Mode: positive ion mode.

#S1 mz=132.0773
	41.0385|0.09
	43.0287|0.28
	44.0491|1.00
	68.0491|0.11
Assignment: Likely formula C4H9N3O2 ([M+H]+, ion C4H10N3O2+). Class: Carboxylic acids and derivatives. Observed at 982 s.
Peak assignments: 44.0491: C2H6N+ (loss of C2H4N2O2); 41.0385: C3H5+ (loss of CH5N3O2)
Structure candidates for C4H9N3O2 [M+H]+, most likely first: 0.39 Creatine, CN(CC(=O)O)C(=N)N; 0.61 other

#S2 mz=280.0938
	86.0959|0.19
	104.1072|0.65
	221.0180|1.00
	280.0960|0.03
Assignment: Best structure, with high confidence: Glycero-3-phosphocholine, C[N+](C)(C)CCOP(=O)([O-])OCC(O)CO (C8H20NO6P, [M+Na]+). Class: Glycerophospholipids. Observed at 977 s.
Peak assignments: 221.0180: C5H11NaO6P+ (loss of C3H9N); 104.1072: C5H14NO+ choline; 86.0959: C5H12N+ (loss of C3H8NaO6P)
Structure candidates for C8H20NO6P [M+Na]+, most likely first: 0.98 Glycero-3-phosphocholine, C[N+](C)(C)CCOP(=O)([O-])OCC(O)CO; 0.02 other

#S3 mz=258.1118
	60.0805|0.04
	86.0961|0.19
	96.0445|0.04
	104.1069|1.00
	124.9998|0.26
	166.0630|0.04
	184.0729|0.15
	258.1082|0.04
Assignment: [M+H]+, C8H20NO6P, C[N+](C)(C)CCOP(=O)([O-])OCC(O)CO, Glycero-3-phosphocholine [level 2]. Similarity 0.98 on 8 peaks. Observed at 964 s.
Peak assignments: 258.1082: C8H21NO6P+ (precursor); 184.0729: C5H15NO4P+ (loss of C3H6O2); 166.0630: C5H13NO3P+ (loss of C3H8O3); 124.9998: C2H6O4P+ (loss of C6H15NO2); 104.1069: C5H14NO+ (loss of C3H7O5P); 86.0961: C5H12N+ (loss of C3H9O6P); 60.0805: C3H10N+ (loss of C5H11O6P)

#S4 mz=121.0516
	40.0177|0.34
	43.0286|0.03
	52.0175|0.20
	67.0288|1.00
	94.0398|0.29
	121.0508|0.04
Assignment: Purine, C5H4N4, [M+H]+, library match (level 2). SMILES c1ncc2nc[nH]c2n1. Belongs to Imidazopyrimidines. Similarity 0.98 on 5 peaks. Observed at 974 s.
Peak assignments: 121.0508: C5H5N4+ (precursor); 94.0398: C4H4N3+ (loss of HCN); 67.0288: C3H3N2+ (loss of C2H2N2); 52.0175: C3H2N+ (loss of C2H3N3); 40.0177: C2H2N+ (loss of C3H3N3)

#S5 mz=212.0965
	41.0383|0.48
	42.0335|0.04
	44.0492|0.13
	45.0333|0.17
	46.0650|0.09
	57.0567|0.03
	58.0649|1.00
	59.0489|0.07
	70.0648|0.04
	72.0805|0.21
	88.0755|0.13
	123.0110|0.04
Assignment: The ion is C7H18NO4S+. Observed at 971 s.
Peak assignments: 88.0755: C4H10NO+ (loss of C3H8O3S); 72.0805: C4H10N+ (loss of C3H8O4S); 70.0648: C4H8N+ (loss of C3H10O4S); 59.0489: C3H7O+ (loss of C4H11NO3S); 58.0649: C3H8N+ (loss of C4H10O4S); 46.0650: C2H8N+ (loss of C5H10O4S); 45.0333: C2H5O+ (loss of C5H13NO3S); 44.0492: C2H6N+ (loss of C5H12O4S); 41.0383: C3H5+ (loss of C4H13NO4S)

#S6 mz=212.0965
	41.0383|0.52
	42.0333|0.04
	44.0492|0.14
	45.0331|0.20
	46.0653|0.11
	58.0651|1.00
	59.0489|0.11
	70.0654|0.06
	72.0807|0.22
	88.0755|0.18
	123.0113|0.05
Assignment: The ion is C7H18NO4S+. Class: Organic sulfonic acids and derivatives. Observed at 1001 s.
Peak assignments: 123.0113: C3H7O3S+ (loss of C4H11NO); 88.0755: C4H10NO+ (loss of C3H8O3S); 72.0807: C4H10N+ (loss of C3H8O4S); 70.0654: C4H8N+ (loss of C3H10O4S); 59.0489: C3H7O+ (loss of C4H11NO3S); 58.0651: C3H8N+ (loss of C4H10O4S); 46.0653: C2H8N+ (loss of C5H10O4S); 45.0331: C2H5O+ (loss of C5H13NO3S); 44.0492: C2H6N+ (loss of C5H12O4S); 42.0333: C2H4N+ (loss of C5H14O4S); 41.0383: C3H5+ (loss of C4H13NO4S)

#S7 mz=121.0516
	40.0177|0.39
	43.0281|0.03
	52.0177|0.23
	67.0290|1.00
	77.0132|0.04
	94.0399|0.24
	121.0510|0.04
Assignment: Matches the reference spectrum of Purine. Formula C5H4N4, ion [M+H]+, structure c1ncc2nc[nH]c2n1. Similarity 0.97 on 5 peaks. Observed at 1004 s.
Peak assignments: 121.0510: C5H5N4+ (precursor); 94.0399: C4H4N3+ (loss of HCN); 67.0290: C3H3N2+ (loss of C2H2N2); 52.0177: C3H2N+ (loss of C2H3N3); 40.0177: C2H2N+ (loss of C3H3N3)

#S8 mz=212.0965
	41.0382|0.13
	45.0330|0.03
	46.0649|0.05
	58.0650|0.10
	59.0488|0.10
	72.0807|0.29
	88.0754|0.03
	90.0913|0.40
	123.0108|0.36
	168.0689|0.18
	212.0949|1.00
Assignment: The ion is C7H18NO4S+. Observed at 970 s.
Peak assignments: 212.0949: C7H18NO4S+ (precursor); 168.0689: C5H14NO3S+ (loss of C2H4O); 123.0108: C3H7O3S+ (loss of C4H11NO); 90.0913: C4H12NO+ (loss of C3H6O3S); 88.0754: C4H10NO+ (loss of C3H8O3S); 72.0807: C4H10N+ (loss of C3H8O4S); 59.0488: C3H7O+ (loss of C4H11NO3S); 58.0650: C3H8N+ (loss of C4H10O4S); 46.0649: C2H8N+ (loss of C5H10O4S); 45.0330: C2H5O+ (loss of C5H13NO3S); 41.0382: C3H5+ (loss of C4H13NO4S)

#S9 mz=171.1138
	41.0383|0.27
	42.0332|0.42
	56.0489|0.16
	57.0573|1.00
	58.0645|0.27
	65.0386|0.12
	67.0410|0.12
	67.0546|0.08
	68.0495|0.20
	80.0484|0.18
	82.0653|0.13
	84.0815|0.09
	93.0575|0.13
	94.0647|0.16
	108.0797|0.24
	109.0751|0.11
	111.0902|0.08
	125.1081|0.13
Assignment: Likely formula C8H14N2O2 ([M+H]+, ion C8H15N2O2+). Observed at 952 s.
Peak assignments: 125.1081: C7H13N2+ (loss of CH2O2); 109.0751: C6H9N2+ (loss of C2H6O2); 108.0797: C7H10N+ (loss of CH5NO2); 94.0647: C6H8N+ (loss of C2H7NO2); 93.0575: C6H7N+•; 84.0815: C5H10N+ (loss of C3H5NO2); 82.0653: C5H8N+ (loss of C3H7NO2); 80.0484: C5H6N+ (loss of C3H9NO2); 68.0495: C4H6N+ (loss of C4H9NO2); 67.0546: C5H7+ (loss of C3H8N2O2); 65.0386: C5H5+ (loss of C3H10N2O2); 58.0645: C3H8N+ (loss of C5H7NO2); 56.0489: C3H6N+ (loss of C5H9NO2); 42.0332: C2H4N+ (loss of C6H11NO2); 41.0383: C3H5+ (loss of C5H10N2O2)

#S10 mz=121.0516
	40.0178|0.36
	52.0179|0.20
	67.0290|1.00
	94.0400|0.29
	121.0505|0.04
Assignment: Level 2: Purine | C5H4N4 | [M+H]+ | c1ncc2nc[nH]c2n1. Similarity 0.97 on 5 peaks. Observed at 969 s.
Peak assignments: 121.0505: C5H5N4+ (precursor); 94.0400: C4H4N3+ (loss of HCN); 67.0290: C3H3N2+ (loss of C2H2N2); 52.0179: C3H2N+ (loss of C2H3N3); 40.0178: C2H2N+ (loss of C3H3N3)

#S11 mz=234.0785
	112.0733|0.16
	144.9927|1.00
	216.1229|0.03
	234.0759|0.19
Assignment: Likely formula C7H17NO4S ([M+Na]+, ion C7H17NNaO4S+). Class: Organic sulfonic acids and derivatives. Observed at 953 s.
Peak assignments: 234.0759: C7H17NNaO4S+ (precursor); 144.9927: C3H6NaO3S+ (loss of C4H11NO); 112.0733: C4H11NNaO+ (loss of C3H6O3S)
Structure candidates for C7H17NO4S [M+Na]+, most likely first: 0.54 C[N+](C)(CCO)CCCS(=O)(=O)[O-]; 0.46 other

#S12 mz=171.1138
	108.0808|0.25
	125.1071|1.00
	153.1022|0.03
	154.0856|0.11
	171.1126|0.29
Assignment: Likely formula C8H14N2O2 ([M+H]+, ion C8H15N2O2+). Observed at 952 s.
Peak assignments: 171.1126: C8H15N2O2+ (precursor); 154.0856: C8H12NO2+ (loss of NH3); 125.1071: C7H13N2+ (loss of CH2O2); 108.0808: C7H10N+ (loss of CH5NO2)

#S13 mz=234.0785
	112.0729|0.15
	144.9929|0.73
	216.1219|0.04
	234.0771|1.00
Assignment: Likely formula C7H17NO4S ([M+Na]+, ion C7H17NNaO4S+). Class: Organic sulfonic acids and derivatives. Observed at 980 s.
Peak assignments: 234.0771: C7H17NNaO4S+ (precursor); 144.9929: C3H6NaO3S+ (loss of C4H11NO); 112.0729: C4H11NNaO+ (loss of C3H6O3S)
Structure candidates for C7H17NO4S [M+Na]+, most likely first: 0.50 C[N+](C)(CCO)CCCS(=O)(=O)[O-]; 0.50 other

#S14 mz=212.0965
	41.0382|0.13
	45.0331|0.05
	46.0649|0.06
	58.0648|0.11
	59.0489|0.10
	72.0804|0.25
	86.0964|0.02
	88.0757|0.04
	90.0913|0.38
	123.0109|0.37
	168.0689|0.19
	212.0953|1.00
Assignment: The ion is C7H18NO4S+. Class: Organic sulfonic acids and derivatives. Observed at 967 s.
Peak assignments: 212.0953: C7H18NO4S+ (precursor); 168.0689: C5H14NO3S+ (loss of C2H4O); 123.0109: C3H7O3S+ (loss of C4H11NO); 90.0913: C4H12NO+ (loss of C3H6O3S); 88.0757: C4H10NO+ (loss of C3H8O3S); 86.0964: C5H12N+ (loss of C2H6O4S); 72.0804: C4H10N+ (loss of C3H8O4S); 59.0489: C3H7O+ (loss of C4H11NO3S); 58.0648: C3H8N+ (loss of C4H10O4S); 46.0649: C2H8N+ (loss of C5H10O4S); 45.0331: C2H5O+ (loss of C5H13NO3S); 41.0382: C3H5+ (loss of C4H13NO4S)

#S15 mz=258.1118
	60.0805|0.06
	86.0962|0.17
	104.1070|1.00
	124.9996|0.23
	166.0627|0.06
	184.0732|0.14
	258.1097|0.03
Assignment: [M+H]+ of Glycero-3-phosphocholine (C8H20NO6P); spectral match. C[N+](C)(C)CCOP(=O)([O-])OCC(O)CO. (Lipids and lipid-like molecules > Glycerophospholipids). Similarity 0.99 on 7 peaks. Observed at 972 s.
Peak assignments: 258.1097: C8H21NO6P+ (precursor); 184.0732: C5H15NO4P+ (loss of C3H6O2); 166.0627: C5H13NO3P+ (loss of C3H8O3); 124.9996: C2H6O4P+ (loss of C6H15NO2); 104.1070: C5H14NO+ (loss of C3H7O5P); 86.0962: C5H12N+ (loss of C3H9O6P); 60.0805: C3H10N+ (loss of C5H11O6P)

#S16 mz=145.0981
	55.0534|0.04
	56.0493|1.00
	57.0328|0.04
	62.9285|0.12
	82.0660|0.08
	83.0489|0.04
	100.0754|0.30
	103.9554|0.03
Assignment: The ion is C6H13N2O2+. Observed at 978 s.
Peak assignments: 100.0754: C5H10NO+ (loss of CH3NO); 82.0660: C5H8N+ (loss of CH5NO2); 56.0493: C3H6N+ (loss of C3H7NO2); 55.0534: C4H7+ (loss of C2H6N2O2)

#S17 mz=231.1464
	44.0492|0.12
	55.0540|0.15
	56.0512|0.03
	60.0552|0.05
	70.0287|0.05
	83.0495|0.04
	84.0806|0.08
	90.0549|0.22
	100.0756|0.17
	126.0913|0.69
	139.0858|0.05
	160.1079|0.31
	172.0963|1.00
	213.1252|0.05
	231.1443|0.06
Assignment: Likely formula C9H18N4O3 ([M+H]+, ion C9H19N4O3+). Class: Carboxylic acids and derivatives. Observed at 962 s.
Peak assignments: 231.1443: C9H19N4O3+ (precursor); 172.0963: C8H14NO3+ (loss of CH5N3); 160.1079: C6H14N3O2+ (loss of C3H5NO); 139.0858: C7H11N2O+ (loss of C2H8N2O2); 126.0913: C7H12NO+ (loss of C2H7N3O2); 100.0756: C5H10NO+ (loss of C4H9N3O2); 90.0549: C3H8NO2+ (loss of C6H11N3O); 84.0806: C5H10N+ (loss of C4H9N3O3); 70.0287: C3H4NO+ (loss of C6H15N3O2); 55.0540: C4H7+ (loss of C5H12N4O3); 44.0492: C2H6N+ (loss of C7H13N3O3)
Structure candidates for C9H18N4O3 [M+H]+, most likely first: 0.19 CC(NC(=O)CCCCN=C(N)N)C(=O)O (in silico); 0.81 other

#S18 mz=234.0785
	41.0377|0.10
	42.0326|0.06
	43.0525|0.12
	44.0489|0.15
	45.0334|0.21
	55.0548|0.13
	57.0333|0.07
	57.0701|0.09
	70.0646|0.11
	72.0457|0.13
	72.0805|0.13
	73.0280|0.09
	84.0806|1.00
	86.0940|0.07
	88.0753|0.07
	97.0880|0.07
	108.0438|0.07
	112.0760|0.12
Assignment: The ion is C7H17NNaO4S+. This ion alone may not settle the call. Observed at 981 s.
Peak assignments: 112.0760: C6H10NO+ (loss of CH7NaO3S); 108.0438: C6H6NO+ (loss of CH11NaO3S); 88.0753: C4H10NO+ (loss of C3H7NaO3S); 84.0806: C5H10N+ (loss of C2H7NaO4S); 73.0280: C3H5O2+ (loss of C4H12NNaO2S); 72.0805: C4H10N+ (loss of C3H7NaO4S); 70.0646: C4H8N+ (loss of C3H9NaO4S); 57.0701: C4H9+ (loss of C3H8NNaO4S); 57.0333: C3H5O+ (loss of C4H12NNaO3S); 55.0548: C4H7+ (loss of C3H10NNaO4S); 45.0334: C2H5O+ (loss of C5H12NNaO3S); 44.0489: C2H6N+ (loss of C5H11NaO4S); 41.0377: C3H5+ (loss of C4H12NNaO4S)

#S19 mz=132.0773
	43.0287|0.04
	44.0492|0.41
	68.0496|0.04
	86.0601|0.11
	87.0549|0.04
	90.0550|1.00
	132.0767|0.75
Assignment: Level 2: Creatine | C4H9N3O2 | [M+H]+ | CN(CC(=O)O)C(=N)N Isomers are not excluded. Class: Organic acids and derivatives / Carboxylic acids and derivatives. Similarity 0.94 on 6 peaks. Observed at 983 s.
Peak assignments: 132.0767: C4H10N3O2+ (precursor); 90.0550: C3H8NO2+ (loss of CH2N2); 87.0549: C3H7N2O+ (loss of CH3NO); 44.0492: C2H6N+ (loss of C2H4N2O2)

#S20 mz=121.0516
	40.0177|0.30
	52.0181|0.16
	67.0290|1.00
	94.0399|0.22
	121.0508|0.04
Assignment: Neutral formula C5H4N4 ([M+H]+); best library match Purine, SMILES c12cncnc1[nH]cn2. Compound class: Imidazopyrimidines. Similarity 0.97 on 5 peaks. Observed at 1002 s.
Peak assignments: 121.0508: C5H5N4+ (precursor); 94.0399: C4H4N3+ (loss of HCN); 67.0290: C3H3N2+ (loss of C2H2N2); 52.0181: C3H2N+ (loss of C2H3N3); 40.0177: C2H2N+ (loss of C3H3N3)

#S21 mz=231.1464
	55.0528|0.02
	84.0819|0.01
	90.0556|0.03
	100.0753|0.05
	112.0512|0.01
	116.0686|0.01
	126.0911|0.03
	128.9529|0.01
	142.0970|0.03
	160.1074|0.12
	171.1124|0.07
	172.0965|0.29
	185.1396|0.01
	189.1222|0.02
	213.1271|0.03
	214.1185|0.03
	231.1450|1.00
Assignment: Likely formula C9H18N4O3 ([M+H]+, ion C9H19N4O3+). Class: Carboxylic acids and derivatives. Observed at 964 s.
Peak assignments: 231.1450: C9H19N4O3+ (precursor); 214.1185: C9H16N3O3+ (loss of NH3); 189.1222: C8H17N2O3+ (loss of CH2N2); 185.1396: C8H17N4O+ (loss of CH2O2); 172.0965: C8H14NO3+ (loss of CH5N3); 171.1124: C8H15N2O2+ (loss of CH4N2O); 160.1074: C6H14N3O2+ (loss of C3H5NO); 142.0970: C6H12N3O+ (loss of C3H7NO2); 126.0911: C7H12NO+ (loss of C2H7N3O2); 100.0753: C5H10NO+ (loss of C4H9N3O2); 90.0556: C3H8NO2+ (loss of C6H11N3O)
Structure candidates for C9H18N4O3 [M+H]+, most likely first: 0.20 CC(NC(=O)CCCCN=C(N)N)C(=O)O (in silico); 0.80 other

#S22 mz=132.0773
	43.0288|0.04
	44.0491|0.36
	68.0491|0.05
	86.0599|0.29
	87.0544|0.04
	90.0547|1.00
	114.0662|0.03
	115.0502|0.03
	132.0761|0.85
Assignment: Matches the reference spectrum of Creatine. Formula C4H9N3O2, ion [M+H]+, structure CN(CC(=O)O)C(=N)N. Isomers are not excluded. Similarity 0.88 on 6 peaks. Observed at 981 s.
Peak assignments: 132.0761: C4H10N3O2+ (precursor); 115.0502: C4H7N2O2+ (loss of NH3); 114.0662: C4H8N3O+ (loss of H2O); 90.0547: C3H8NO2+ (loss of CH2N2); 87.0544: C3H7N2O+ (loss of CH3NO); 44.0491: C2H6N+ (loss of C2H4N2O2)

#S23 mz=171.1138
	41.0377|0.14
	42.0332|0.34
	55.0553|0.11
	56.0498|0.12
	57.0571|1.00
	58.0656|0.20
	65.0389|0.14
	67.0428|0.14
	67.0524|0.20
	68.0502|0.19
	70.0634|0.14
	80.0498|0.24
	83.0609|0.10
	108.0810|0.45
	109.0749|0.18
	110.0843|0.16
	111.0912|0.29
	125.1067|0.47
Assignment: Likely formula C8H14N2O2 ([M+H]+, ion C8H15N2O2+). Observed at 959 s.
Peak assignments: 125.1067: C7H13N2+ (loss of CH2O2); 111.0912: C6H11N2+ (loss of C2H4O2); 108.0810: C7H10N+ (loss of CH5NO2); 83.0609: C4H7N2+ (loss of C4H8O2); 80.0498: C5H6N+ (loss of C3H9NO2); 68.0502: C4H6N+ (loss of C4H9NO2); 65.0389: C5H5+ (loss of C3H10N2O2); 58.0656: C3H8N+ (loss of C5H7NO2); 56.0498: C3H6N+ (loss of C5H9NO2); 42.0332: C2H4N+ (loss of C6H11NO2); 41.0377: C3H5+ (loss of C5H10N2O2)

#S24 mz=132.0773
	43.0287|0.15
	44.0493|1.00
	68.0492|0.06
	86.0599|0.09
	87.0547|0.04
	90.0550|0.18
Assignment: [M+H]+, C4H9N3O2, CN(CC(=O)O)C(=N)N, Creatine [level 2]. Observed at 984 s.
Peak assignments: 90.0550: C3H8NO2+ (loss of CH2N2); 87.0547: C3H7N2O+ (loss of CH3NO); 44.0493: C2H6N+ (loss of C2H4N2O2)

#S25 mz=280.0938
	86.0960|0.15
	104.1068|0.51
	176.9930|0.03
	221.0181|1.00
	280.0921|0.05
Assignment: Best structure, with high confidence: Glycero-3-phosphocholine, C[N+](C)(C)CCOP(=O)([O-])OCC(O)CO (C8H20NO6P, [M+Na]+). Class: Glycerophospholipids. Observed at 975 s.
Peak assignments: 280.0921: C8H20NNaO6P+ (precursor); 221.0181: C5H11NaO6P+ (loss of C3H9N); 104.1068: C5H14NO+ choline; 86.0960: C5H12N+ (loss of C3H8NaO6P)
Structure candidates for C8H20NO6P [M+Na]+, most likely first: 0.98 Glycero-3-phosphocholine, C[N+](C)(C)CCOP(=O)([O-])OCC(O)CO; 0.02 other

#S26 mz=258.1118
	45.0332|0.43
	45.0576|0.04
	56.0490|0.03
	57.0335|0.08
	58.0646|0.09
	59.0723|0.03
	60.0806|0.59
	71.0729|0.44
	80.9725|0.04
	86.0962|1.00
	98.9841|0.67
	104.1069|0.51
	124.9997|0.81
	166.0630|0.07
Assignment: Neutral formula C8H20NO6P ([M+H]+); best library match Glycero-3-phosphocholine, SMILES C[N+](C)(C)CCOP(=O)([O-])OCC(O)CO. No standard was run, so an isomer is possible. Observed at 972 s.
Peak assignments: 166.0630: C5H13NO3P+ (loss of C3H8O3); 124.9997: C2H6O4P+ (loss of C6H15NO2); 104.1069: C5H14NO+ choline; 98.9841: H4O4P+ (loss of C8H17NO2); 86.0962: C5H12N+ (loss of C3H9O6P); 80.9725: H2O3P+ (loss of C8H19NO3); 60.0806: C3H10N+ protonated trimethylamine; 58.0646: C3H8N+ dimethyliminium; 57.0335: C3H5O+; 56.0490: C3H6N+; 45.0332: C2H5O+

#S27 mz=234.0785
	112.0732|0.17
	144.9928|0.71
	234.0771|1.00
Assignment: Likely formula C7H17NO4S ([M+Na]+, ion C7H17NNaO4S+). Class: Organic sulfonic acids and derivatives. Observed at 953 s.
Peak assignments: 234.0771: C7H17NNaO4S+ (precursor); 144.9928: C3H6NaO3S+ (loss of C4H11NO); 112.0732: C4H11NNaO+ (loss of C3H6O3S)
Structure candidates for C7H17NO4S [M+Na]+, most likely first: 0.50 C[N+](C)(CCO)CCCS(=O)(=O)[O-]; 0.50 other

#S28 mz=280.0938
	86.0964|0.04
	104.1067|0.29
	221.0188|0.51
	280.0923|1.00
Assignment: Best structure, with high confidence: Glycero-3-phosphocholine, C[N+](C)(C)CCOP(=O)([O-])OCC(O)CO (C8H20NO6P, [M+Na]+). Observed at 976 s.
Peak assignments: 280.0923: C8H20NNaO6P+ (precursor); 221.0188: C5H11NaO6P+ (loss of C3H9N); 104.1067: C5H14NO+ choline; 86.0964: C5H12N+ (loss of C3H8NaO6P)
Structure candidates for C8H20NO6P [M+Na]+, most likely first: 0.98 Glycero-3-phosphocholine, C[N+](C)(C)CCOP(=O)([O-])OCC(O)CO; 0.02 other

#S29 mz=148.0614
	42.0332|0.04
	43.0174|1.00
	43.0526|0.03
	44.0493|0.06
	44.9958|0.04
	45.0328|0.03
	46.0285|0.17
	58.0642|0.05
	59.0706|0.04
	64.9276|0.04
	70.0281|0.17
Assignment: Likely formula C5H9NO4 ([M+H]+, ion C5H10NO4+). Observed at 1006 s.
Peak assignments: 70.0281: C3H4NO+ (loss of C2H6O3); 58.0642: C3H8N+ (loss of C2H2O4); 46.0285: CH4NO+ (loss of C4H6O3); 44.0493: C2H6N+ (loss of C3H4O4); 43.0174: C2H3O+ (loss of C3H7NO3)
Structure candidates for C5H9NO4 [M+H]+, most likely first: 0.21 3-Aminopentanedioic acid, NC(CC(=O)O)CC(=O)O; 0.05 COC(=O)CC(N)C(=O)O; 0.74 other

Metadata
Species: Mus musculus
Instrument: Agilent 6545 series quadrupole
Preparation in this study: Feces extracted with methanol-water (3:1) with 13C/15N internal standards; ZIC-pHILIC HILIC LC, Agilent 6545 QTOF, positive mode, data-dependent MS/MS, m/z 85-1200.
Run details: strain: C57BL/6; material: feces; time: day 14; mouse group: A
Title: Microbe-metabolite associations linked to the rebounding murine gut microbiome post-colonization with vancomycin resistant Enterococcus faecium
